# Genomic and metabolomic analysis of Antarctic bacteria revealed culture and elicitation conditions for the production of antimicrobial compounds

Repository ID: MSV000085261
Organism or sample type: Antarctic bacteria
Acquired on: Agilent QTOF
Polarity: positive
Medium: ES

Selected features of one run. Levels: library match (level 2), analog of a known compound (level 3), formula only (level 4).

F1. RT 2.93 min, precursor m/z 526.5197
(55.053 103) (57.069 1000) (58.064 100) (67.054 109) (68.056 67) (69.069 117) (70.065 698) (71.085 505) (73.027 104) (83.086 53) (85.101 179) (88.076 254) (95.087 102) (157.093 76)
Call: Ion formula C33H68NO3+; adduct and structure open. Confidence 0.96.
Peaks:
55.053: C4H7+
57.069: C4H9+
67.054: C5H7+
69.069: C5H9+
71.085: C5H11+
73.027: C3H5O2+
83.086: C6H11+
85.101: C6H13+

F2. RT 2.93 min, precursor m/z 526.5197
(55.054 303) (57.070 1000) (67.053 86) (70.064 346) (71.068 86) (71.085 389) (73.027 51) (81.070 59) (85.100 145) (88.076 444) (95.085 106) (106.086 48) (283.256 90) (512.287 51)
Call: Ion formula C33H68NO3+; adduct and structure open. Confidence 0.96.
Peaks:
55.054: C4H7+
57.070: C4H9+
67.053: C5H7+
71.085: C5H11+
73.027: C3H5O2+
81.070: C6H9+
85.100: C6H13+
95.085: C7H11+

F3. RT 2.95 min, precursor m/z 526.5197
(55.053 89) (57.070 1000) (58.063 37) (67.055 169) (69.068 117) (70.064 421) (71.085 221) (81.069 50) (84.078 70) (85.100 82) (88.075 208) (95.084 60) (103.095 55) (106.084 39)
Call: Ion formula C33H68NO3+; adduct and structure open. Confidence 0.96.
Peaks:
55.053: C4H7+
57.070: C4H9+
67.055: C5H7+
71.085: C5H11+
81.069: C6H9+
85.100: C6H13+

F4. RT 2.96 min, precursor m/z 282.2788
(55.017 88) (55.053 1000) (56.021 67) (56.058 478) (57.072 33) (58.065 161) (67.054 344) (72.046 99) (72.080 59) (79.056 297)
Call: Ion formula C18H36NO+; adduct and structure open. Confidence 0.99.
Peaks:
55.017: C3H3O+
55.053: C4H7+
58.065: C3H8N+
67.054: C5H7+
72.046: C3H6NO+
72.080: C4H10N+

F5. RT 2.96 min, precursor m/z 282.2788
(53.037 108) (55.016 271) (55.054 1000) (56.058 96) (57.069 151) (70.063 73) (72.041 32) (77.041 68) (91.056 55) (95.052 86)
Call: Ion formula C18H36NO+; adduct and structure open. Likely class: Fatty Acyls. Confidence 1.00.
Peaks:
53.037: C4H5+
55.054: C4H7+
57.069: C4H9+
70.063: C4H8N+

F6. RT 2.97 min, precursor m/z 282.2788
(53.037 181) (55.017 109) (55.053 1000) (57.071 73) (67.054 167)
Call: C18H35NO, [M+H]+: FA 18:1 amide or an isomer (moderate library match). Double-bond position and branching are not determined.
Peaks:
53.037: C4H5+
55.017: C3H3O+
55.053: C4H7+
57.071: C4H9+
67.054: C5H7+

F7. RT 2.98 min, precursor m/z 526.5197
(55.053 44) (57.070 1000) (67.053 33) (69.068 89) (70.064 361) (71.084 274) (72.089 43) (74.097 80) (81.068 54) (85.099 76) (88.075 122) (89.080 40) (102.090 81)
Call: Ion formula C33H68NO3+; adduct and structure open. Confidence 0.96.
Peaks:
55.053: C4H7+
57.070: C4H9+
71.084: C5H11+
81.068: C6H9+
85.099: C6H13+

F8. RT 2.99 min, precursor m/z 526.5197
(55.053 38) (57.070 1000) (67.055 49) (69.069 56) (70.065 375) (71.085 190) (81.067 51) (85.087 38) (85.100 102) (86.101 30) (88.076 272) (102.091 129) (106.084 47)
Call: Ion formula C33H68NO3+; adduct and structure open. Confidence 0.96.
Peaks:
57.070: C4H9+
67.055: C5H7+
69.069: C5H9+
71.085: C5H11+
85.100: C6H13+
